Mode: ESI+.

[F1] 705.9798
562.0129 <5> 602.0198 <22> [C19H19FO19S+•] 603.0298 <7> [C19H20FO19S+ (H2KNOS lost)] 622.0371 <6> [C18H21FNO20S+ (CHKS lost)] 644.0118 <100> [C19H22FKO19S+•] 645.0157 <8> 685.9737 <8> [C19H21KNO20S2+ (HF lost)] 705.9757 <44> [C19H22FKNO20S2+ (precursor)]
Call: C19H22FKNO20S2+ fits the precursor and fragments; [M+K]+ of C19H22FNO20S2. Structure not assigned. It comes off at 1.7 min.

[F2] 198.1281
91.0542 <100> [C7H7+ (C7H9N lost)] 122.9485 <5> 135.9463 <6> 140.9574 <12> 156.9625 <8> 158.9686 <14> 176.9785 <11>
Call: The ion is C14H16N+. It comes off at 4.0 min.

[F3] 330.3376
88.0740 <5> 106.0857 <6> 312.3265 <14> [C20H42NO+ (H2O lost)] 330.3378 <100> [C20H44NO2+ (precursor)]
Call: The ion is C20H44NO2+. It comes off at 7.2 min.

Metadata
MS platform: maXis
Sample: blank injection
Run details: method: C18 RP-UPLC, Bruker maXis Impact QTOF; material: food; extract: ethanol
Dataset: ONR - Human Diet - QTOF
